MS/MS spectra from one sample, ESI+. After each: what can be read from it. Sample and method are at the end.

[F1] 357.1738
> 60 %: 185.0270 [C8H9O3S+] 171.0114 [C7H7O3S+]. 25–60 %: 343.1579 [C17H27O5S+ (CH2 lost)] 226.1720 [C17H22+•] 213.0585 [C10H13O3S+] 199.0426 [C9H11O3S+] 145.1014 [C11H13+]. 5–25 %: 325.1463 227.0737 [C11H15O3S+] 159.1172 [C12H15+] 131.0858 [C10H11+] 109.1015 [C8H13+] 95.0857 [C7H11+] 81.0701 [C6H9+].
What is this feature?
Composition C18H29O5S+; not identified further. Estimated probability 1.00. Retention 8.8 min.

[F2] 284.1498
> 60 %: 107.0494 [C7H7O+]. 25–60 %: 207.1020 [C12H15O3+ (C2H7NO2 lost)] 167.0706 [C9H11O3+] 101.0599 [C5H9O2+]. 5–25 %: 235.0970 [C13H15O4+ (CH7NO lost)] 217.1229 175.0757 [C11H11O2+] 147.0807 [C10H11O+]. ≤ 5 %: 267.1631 249.1489 221.1546 220.1425 207.1386 189.1276.
What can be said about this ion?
Composition C14H22NO5+; not identified further. Estimated probability 0.99. Retention 8.9 min.

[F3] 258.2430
> 60 %: 258.2435 [C15H32NO2+ precursor] 209.1904 [C14H25O+ (CH7NO lost)] 191.1797 [C14H23+ (CH9NO2 lost)]. 25–60 %: 241.2166 [C15H29O2+ (NH3 lost)] 240.2691 240.2326 [C15H30NO+ (H2O lost)] 135.1170 [C10H15+] 121.1014 [C9H13+] 109.1014 [C8H13+]. 5–25 %: 107.0857 [C8H11+] 97.1014 [C7H13+] 95.0857 [C7H11+] 83.0858 [C6H11+] 81.0701 [C6H9+].
Annotation?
Composition C15H32NO2+; not identified further. Class: Fatty Acyls. Estimated probability 1.00. Retention 9.0 min.

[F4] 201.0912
> 60 %: 201.0913 [C13H13O2+ precursor] 159.0808 [C11H11O+ (C2H2O lost)]. 5–25 %: 173.0964 [C12H13O+ (CO lost)] 159.1167 151.1120 145.1013 [C11H13+ (C2O2 lost)] 144.0572 [C10H8O+•] 133.1014 123.1169 109.1014 107.0857 105.0701 [C8H9+ (C5H4O2 lost)] 95.0857 81.0702 [C6H9+].
Annotation?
Composition C13H13O2+; not identified further. Class: Naphthalenes. Estimated probability 1.00. Retention 9.1 min.

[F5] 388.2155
> 60 %: 357.1737 [C18H29O5S+ (CH5N lost)]. 25–60 %: 185.0270 [C8H9O3S+]. 5–25 %: 339.1607 240.1873 227.1279 [C12H19O4+] 227.0744 [C11H15O3S+] 213.0584 [C10H13O3S+] 199.0427 [C9H11O3S+] 171.0112 [C7H7O3S+] 163.1120 [C11H15O+] 145.1015 [C11H13+] 113.0599 [C6H9O2+] 95.0494 [C6H7O+] 81.0702 [C6H9+].
What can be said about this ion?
Likely formula C19H30O5S ([M+NH4]+, ion C19H34NO5S+). Estimated probability 0.93. Retention 9.1 min.

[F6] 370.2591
> 60 %: 370.2597 [C20H36NO5+ precursor] 153.1276 [C10H17O+] 99.0442 [C5H7O2+]. 25–60 %: 135.1170 [C10H15+] 88.0759 [C4H10NO+]. 5–25 %: 311.1856 [C17H27O5+ (C3H9N lost)] 309.2795 109.1013 [C8H13+] 107.0857 [C8H11+] 95.0856 [C7H11+] 93.0701 [C7H9+] 83.0494 [C5H7O+] 81.0702 [C6H9+] 79.0546 [C6H7+].
Which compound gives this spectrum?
Composition C20H36NO5+; not identified further. Estimated probability 1.00. Retention 9.2 min.

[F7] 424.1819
> 60 %: 157.1227 [C9H17O2+] 129.0548 [C6H9O3+]. 25–60 %: 99.0806 [C6H11O+] 89.0235 [C3H5O3+]. 5–25 %: 407.2997 283.2272 175.1333 [C9H19O3+] 173.0812 [C8H13O4+] 117.0912 [C6H13O2+] 115.0756 [C6H11O2+] 101.0963 [C6H13O+] 87.0443 [C4H7O2+] 85.0651 [C5H9O+] 81.0702 [C6H9+].
Annotation?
Likely formula C17H26O11 ([M+NH4]+, ion C17H30NO11+). Estimated probability 0.79. Retention 9.2 min.
Chance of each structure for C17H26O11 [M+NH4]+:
- C=CCOC(=O)OCCOCCOC(=O)OCCOCCOC(=O)OCC=C (in silico) (0.14)
- other (0.86)

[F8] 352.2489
> 60 %: 99.0442 [C5H7O2+]. 5–25 %: 352.2497 [C20H34NO4+ precursor] 293.1751 [C17H25O4+ (C3H9N lost)] 131.0705 [C6H11O3+] 129.0912 [C7H13O2+]. ≤ 5 %: 185.1539 107.0705 77.0059.
Best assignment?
Composition C20H34NO4+; not identified further. Estimated probability 0.98. Retention 9.2 min.

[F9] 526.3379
> 60 %: 133.0861 89.0599. 25–60 %: 473.2917 [C28H41O6+ (2 H2O + NH3 lost)] 441.2643 [C27H37O5+ (CH11NO3 lost)] 423.2543 [C27H35O4+] 409.2375 [C26H33O4+] 401.2346 399.2547 [C25H35O4+] 329.2480 [C22H33O2+] 183.1746 [C12H23O+] 173.0447 [C7H9O5+] 121.1014 [C9H13+] 109.1015 [C8H13+] 95.0856 [C7H11+].
What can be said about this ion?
Likely formula C28H44O8 ([M+NH4]+, ion C28H48NO8+). Estimated probability 0.97. Retention 9.3 min.

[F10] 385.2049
> 60 %: 371.1893 [C19H31O5S+ (CH2 lost)] 185.0271 [C8H9O3S+]. 25–60 %: 213.0583 [C10H13O3S+] 199.0425 [C9H11O3S+] 171.0113 [C7H7O3S+] 145.1014 [C11H13+] 95.0857 [C7H11+]. 5–25 %: 344.1356 159.1170 [C12H15+] 131.0857 [C10H11+] 109.1013 [C8H13+] 107.0856 [C8H11+] 93.0700 [C7H9+] 81.0702 [C6H9+].
Identity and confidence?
Likely formula C20H32O5S ([M+H]+, ion C20H33O5S+). Estimated probability 0.97. Retention 9.4 min.

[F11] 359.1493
> 60 %: 285.1127 [C17H17O4+ (C3H6O2 lost)] 253.0864 [C16H13O3+]. 25–60 %: 327.1233 [C19H19O5+ (CH4O lost)] 211.0757 [C14H11O2+]. 5–25 %: 295.0971 [C18H15O4+ (C2H8O2 lost)]. ≤ 5 %: 341.1755 327.1580 225.0918 [C15H13O2+] 137.0600 121.1013 109.1013 107.0855 95.0857 [C7H11+] 81.0701.
What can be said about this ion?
Likely formula C20H22O6 ([M+H]+, ion C20H23O6+). Estimated probability 0.97. Retention 9.5 min.

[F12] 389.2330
> 60 %: 389.2340 [C23H33O5+ precursor]. 25–60 %: 357.2070 [C22H29O4+ (CH4O lost)] 135.0807 [C9H11O+] 75.0444 [C3H7O2+]. 5–25 %: 339.1966 [C22H27O3+ (CH6O2 lost)] 163.1122 [C11H15O+] 145.1015 [C11H13+] 121.0651 [C8H9O+] 119.0858 [C9H11+] 107.0857 [C8H11+] 105.0700 [C8H9+] 95.0857 [C7H11+] 93.0701 [C7H9+] 81.0701 [C6H9+].
Annotation?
Composition C23H33O5+; not identified further. Estimated probability 0.97. Retention 9.5 min.

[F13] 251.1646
> 60 %: 251.1632 [C15H23O3+ precursor] 219.1383 [C14H19O2+ (CH4O lost)] 191.1432 [C13H19O+ (C2H4O2 lost)]. 25–60 %: 233.1542 [C15H21O2+ (H2O lost)] 201.1275 [C14H17O+ (CH6O2 lost)] 177.1277 [C12H17O+ (C3H6O2 lost)] 173.1328 [C13H17+ (C2H6O3 lost)] 159.1171 [C12H15+ (C3H8O3 lost)] 149.1327 [C11H17+] 145.1014 [C11H13+] 135.0805 [C9H11O+] 131.0857 [C10H11+] 107.0856 [C8H11+] 95.0857 [C7H11+].
Best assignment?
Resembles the [M+H]+ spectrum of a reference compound (CC(C(=O)O)=C1CCC2(C)CCC(=O)C(C)C2C1=O, m/z 265.1434); the precursor differs by +H2 -O. Likely C15H22O3, observed as [M+H]+. The scaffold is a hypothesis. Retention 9.5 min.

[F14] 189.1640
> 60 %: 189.1640 [C14H21+ precursor]. 5–25 %: 161.1327 [C12H17+ (C2H4 lost)] 147.1170 [C11H15+ (C3H6 lost)] 133.1014 119.0857 [C9H11+ (C5H10 lost)] 105.0701 [C8H9+ (C6H12 lost)] 95.0857 [C7H11+ (C7H10 lost)]. ≤ 5 %: 145.1013 [C11H13+ (C3H8 lost)] 131.0856 [C10H11+ (C4H10 lost)] 121.1014 [C9H13+ (C5H8 lost)] 109.1014 [C8H13+ (C6H8 lost)] 107.0857 [C8H11+ (C6H10 lost)] 91.0544 [C7H7+ (C7H14 lost)] 81.0702 [C6H9+].
Best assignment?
Composition C14H21+; not identified further. Estimated probability 1.00. Retention 9.6 min.

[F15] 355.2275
> 60 %: 147.0807 [C10H11O+]. 25–60 %: 173.0964 [C12H13O+] 121.0650 [C8H9O+]. 5–25 %: 355.2279 [C23H31O3+ precursor] 305.1909 [C22H25O+ (CH6O2 lost)] 195.1382 [C12H19O2+] 187.1120 [C13H15O+] 163.1120 [C11H15O+] 161.0964 [C11H13O+] 147.1170 [C11H15+] 145.1014 [C11H13+] 135.1170 [C10H15+] 121.1013 [C9H13+] 119.0857 [C9H11+].
Identity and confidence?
Composition C23H31O3+; not identified further. Class: Steroids and steroid derivatives. Estimated probability 1.00. Retention 9.7 min.

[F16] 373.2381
> 60 %: 173.0964 [C12H13O+] 147.0807 [C10H11O+]. 25–60 %: 121.0650 [C8H9O+]. 5–25 %: 323.2011 [C22H27O2+ (CH6O2 lost)] 305.1900 [C22H25O+ (CH8O3 lost)] 284.2670 221.1539 [C14H21O2+] 195.1382 [C12H19O2+] 189.1277 [C13H17O+] 187.1120 [C13H15O+] 163.1120 [C11H15O+] 161.0963 [C11H13O+] 147.1169 [C11H15+] 121.1013 [C9H13+].
Best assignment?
Composition C23H33O4+; not identified further. Class: Steroids and steroid derivatives. Estimated probability 1.00. Retention 9.7 min.

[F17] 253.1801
> 60 %: 221.1541 [C14H21O2+ (CH4O lost)]. 25–60 %: 193.1590 [C13H21O+ (C2H4O2 lost)] 175.1485 [C13H19+ (C2H6O3 lost)] 119.0858 [C9H11+]. 5–25 %: 253.1812 [C15H25O3+ precursor] 203.1435 [C14H19O+ (CH6O2 lost)] 161.1328 [C12H17+ (C3H8O3 lost)] 151.0756 [C9H11O2+] 147.1170 [C11H15+] 133.1014 109.1014 [C8H13+] 105.0701 [C8H9+] 95.0857 [C7H11+] 81.0701 [C6H9+].
What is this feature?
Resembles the [M+H]+ spectrum of 3,4-Dimethyl-5-pentyl-2-furanpropanoic acid (CCCCCc1oc(CCC(=O)O)c(C)c1C, m/z 239.1642); the precursor differs by +CH2. Ion C15H25O3+, neutral C15H24O3. Reads as one more CH2 (methylated form or homolog). Treat the relationship as a lead only. Retention 9.9 min.

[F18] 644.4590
> 60 %: 145.0862 [C7H13O3+]. 25–60 %: 117.0912 [C6H13O2+] 89.0599 [C4H9O2+]. 5–25 %: 230.2483 [C14H32NO+] 225.1853 [C14H25O2+] 213.1851 [C13H25O2+] 181.1589 [C12H21O+] 177.1124 [C8H17O4+] 175.1332 [C9H19O3+] 163.1485 [C12H19+] 133.0861 131.0705 [C6H11O3+] 129.0912 [C7H13O2+] 87.0443 [C4H7O2+].
Which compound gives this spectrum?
Likely formula C31H62O12 ([M+NH4]+, ion C31H66NO12+). Estimated probability 0.99. Retention 9.9 min.

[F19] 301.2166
> 60 %: 301.2172 [C20H29O2+ precursor] 237.1484 219.1384 [C14H19O2+ (C6H10 lost)] 191.1434 [C13H19O+] 121.1014 [C9H13+]. 25–60 %: 283.1699 255.2112 [C19H27+ (CH2O2 lost)] 173.1328 [C13H17+] 149.1328 [C11H17+] 147.1171 [C11H15+] 133.1014 119.0857 [C9H11+] 107.0857 [C8H11+] 95.0857 [C7H11+].
Annotation?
Composition C20H29O2+; not identified further. Estimated probability 1.00. Retention 9.9 min.

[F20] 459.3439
> 60 %: 312.2540 [C18H34NO3+] 280.2277 [C17H30NO2+]. 25–60 %: 459.3441 [C24H47N2O6+ precursor]. 5–25 %: 442.3174 [C24H44NO6+ (NH3 lost)] 174.1129 [C8H16NO3+]. ≤ 5 %: 252.2329 [C16H30NO+] 135.1172 121.1014 [C9H13+] 119.0857 109.1014 [C8H13+] 107.0857 [C8H11+] 95.0857 [C7H11+] 93.0701 81.0702 [C6H9+].
Identity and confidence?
Best ion formula, uncertain: C24H47N2O6+. Estimated probability 0.84. Retention 9.9 min.

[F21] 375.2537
> 60 %: 357.2433 [C23H33O3+ (H2O lost)]. 25–60 %: 375.2543 [C23H35O4+ precursor] 325.2166 [C22H29O2+ (CH6O2 lost)] 307.2060 [C22H27O+ (CH8O3 lost)] 109.0650 [C7H9O+] 97.0650 [C6H9O+]. 5–25 %: 339.2324 [C23H31O2+ (2 H2O lost)] 229.1593 [C16H21O+] 159.1171 [C12H15+] 133.1014 123.0807 [C8H11O+] 121.0650 [C8H9O+] 95.0857 [C7H11+] 81.0701 [C6H9+].
Identity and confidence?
Composition C23H35O4+; not identified further. Class: Steroids and steroid derivatives. Estimated probability 1.00. Retention 10.0 min.

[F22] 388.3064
> 60 %: 130.0865 [C6H12NO2+]. 25–60 %: 388.3074 [C21H42NO5+ precursor]. 5–25 %: 230.1392 [C11H20NO4+] 202.1077 [C9H16NO4+] 158.1179 [C8H16NO2+] 88.0759 [C4H10NO+]. ≤ 5 %: 370.3324 314.2696 [C18H36NO3+ (C3H6O2 lost)] 106.0865 87.0443.
Identity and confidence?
Best ion formula, uncertain: C21H42NO5+. Estimated probability 0.90. Retention 10.0 min.

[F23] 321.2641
> 60 %: 89.0599. 25–60 %: 195.1230 [C8H19O5+] 133.0861 117.0548 [C5H9O3+]. 5–25 %: 289.1809 261.1494 219.1383 177.0549 121.1014 [C9H13+] 109.1014 [C8H13+] 107.0857 [C8H11+] 95.0857 [C7H11+] 85.1014 [C6H13+] 81.0702 [C6H9+].
Which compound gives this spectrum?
Likely formula C17H36O5 ([M+H]+, ion C17H37O5+). Class: Organooxygen compounds. Estimated probability 0.95. Retention 10.0 min.
Chance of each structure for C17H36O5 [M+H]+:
- 2-[2-[2-(2-nonoxyethoxy)ethoxy]ethoxy]ethanol, CCCCCCCCCOCCOCCOCCOCCO (0.19)
- other (0.81)

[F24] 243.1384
> 60 %: 243.1384 [C16H19O2+ precursor] 225.1279 [C16H17O+ (H2O lost)]. 25–60 %: 197.1327 [C15H17+ (CH2O2 lost)]. 5–25 %: 210.1042 147.1171 [C11H15+ (C5H4O2 lost)] 133.1013. ≤ 5 %: 215.1434 207.1382 183.1171 182.1092 175.1121 169.1013 155.0857 [C12H11+ (C4H8O2 lost)] 95.0857.
Which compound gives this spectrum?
Composition C16H19O2+; not identified further. Estimated probability 1.00. Retention 10.1 min.

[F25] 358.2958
> 60 %: 358.2966 [C20H40NO4+ precursor] 284.2589 [C17H34NO2+ (C3H6O2 lost)] 130.0865 [C6H12NO2+]. ≤ 5 %: 88.0759 [C4H10NO+].
Annotation?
Composition C20H40NO4+; not identified further. Estimated probability 1.00. Retention 10.1 min.

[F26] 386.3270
> 60 %: 368.3165 [C22H42NO3+ (H2O lost)] 106.0864 [C4H12NO2+] 88.0759 [C4H10NO+]. 25–60 %: 386.3257 [C22H44NO4+ precursor] 354.3372 297.2794 [C19H37O2+ (C3H7NO2 lost)]. 5–25 %: 337.2007 325.2747 [C20H37O3+ (C2H7NO lost)] 305.1756 287.1647 259.1700 107.0857 [C8H11+] 95.0857 [C7H11+] 81.0702 [C6H9+].
Annotation?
Composition C22H44NO4+; not identified further. Class: Fatty Acyls. Estimated probability 1.00. Retention 10.2 min.

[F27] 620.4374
> 60 %: 133.0862 89.0599 [C4H9O2+]. 25–60 %: 277.2168 [C18H29O2+]. 5–25 %: 620.4312 [C32H62NO10+ precursor] 603.4102 [C32H59O10+ (NH3 lost)] 233.1909 [C16H25O+] 177.1127 [C8H17O4+] 165.0913 [C10H13O2+] 149.0961 [C10H13O+] 147.0804 [C10H11O+] 121.0650 [C8H9O+] 93.0700 [C7H9+] 87.0444 [C4H7O2+] 81.0703 [C6H9+].
Which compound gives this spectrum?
Likely formula C32H58O10 ([M+NH4]+, ion C32H62NO10+). Estimated probability 0.94. Retention 10.4 min.
Chance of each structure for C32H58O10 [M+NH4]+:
- Igepal CA, CC(C)(C)CC(C)(C)c1ccc(OCCOCCOCCOCCOCCOCCOCCOCCOCCO)cc1 (0.48)
- CCCCCCCCc1ccc(OCCOCCOCCOCCOCCOCCOCCOCCOCCO)cc1 (0.10)
- other (0.42)

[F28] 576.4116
> 60 %: 133.0862 89.0599 [C4H9O2+]. 25–60 %: 277.2169 [C18H29O2+] 233.1905 [C16H25O+] 165.0913 [C10H13O2+] 121.0651 [C8H9O+]. 5–25 %: 576.4125 [C30H58NO9+ precursor] 559.3862 [C30H55O9+ (NH3 lost)] 447.2592 [C22H39O9+] 177.1126 [C8H17O4+] 149.0966 [C10H13O+] 147.0808 [C10H11O+] 119.0857 [C9H11+] 87.0445 [C4H7O2+].
What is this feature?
Likely formula C30H54O9 ([M+NH4]+, ion C30H58NO9+). Estimated probability 0.94. Retention 10.4 min.
Chance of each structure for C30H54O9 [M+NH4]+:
- Anapoe-X-114, CC(C)(C)CC(C)(C)c1ccc(OCCOCCOCCOCCOCCOCCOCCOCCO)cc1 (0.53)
- CCCCCCCCc1ccc(OCCOCCOCCOCCOCCOCCOCCOCCO)cc1 (0.11)
- other (0.36)

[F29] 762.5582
> 60 %: 133.0862 89.0599 [C4H9O2+]. 25–60 %: 117.0913 [C6H13O2+]. 5–25 %: 459.2795 [C20H43O11+] 229.2161 [C14H29O2+] 177.1126 [C8H17O4+] 171.1748 [C11H23O+] 145.0862 [C7H13O3+] 131.0706 [C6H11O3+] 113.1327 [C8H17+] 101.0963 [C6H13O+] 97.1014 [C7H13+] 87.0443 [C4H7O2+] 83.0856 [C6H11+].
Best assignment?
Likely formula C37H76O14 ([M+NH4]+, ion C37H80NO14+). Class: Organooxygen compounds. Estimated probability 0.93. Retention 10.4 min.
Chance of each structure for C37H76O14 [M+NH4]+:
- CCCCCCCCOCC(C)OCC(C)OCC(C)OCCOCCOCCOCCOCCOCCOCCOCCOCCOCCO (in silico) (0.17)
- CCCCCCCCCCCOCCOCCOCCOCCOCCOCCOCCOCCOCCOCCOCCOCCOCCO (0.04)
- other (0.79)

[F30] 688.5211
> 60 %: 133.0861 89.0599 [C4H9O2+]. 25–60 %: 117.0912 [C6H13O2+]. 5–25 %: 547.4727 327.2021 [C14H31O8+] 229.2167 [C14H29O2+] 177.1125 [C8H17O4+] 171.1746 [C11H23O+] 113.1327 [C8H17+] 111.1170 [C8H15+] 101.0963 [C6H13O+] 97.1014 [C7H13+] 87.0443 [C4H7O2+] 83.0858 [C6H11+].
Which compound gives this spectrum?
Likely formula C34H70O12 ([M+NH4]+, ion C34H74NO12+). Class: Organooxygen compounds. Estimated probability 0.96. Retention 10.7 min.
Chance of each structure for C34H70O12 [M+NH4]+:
- CCCCCCCCOCC(C)OCC(C)OCC(C)OCC(C)OCCOCCOCCOCCOCCOCCOCCO (in silico) (0.17)
- other (0.83)

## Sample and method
Source given for the study: environmental samples
Instrument: Q Exactive
Material: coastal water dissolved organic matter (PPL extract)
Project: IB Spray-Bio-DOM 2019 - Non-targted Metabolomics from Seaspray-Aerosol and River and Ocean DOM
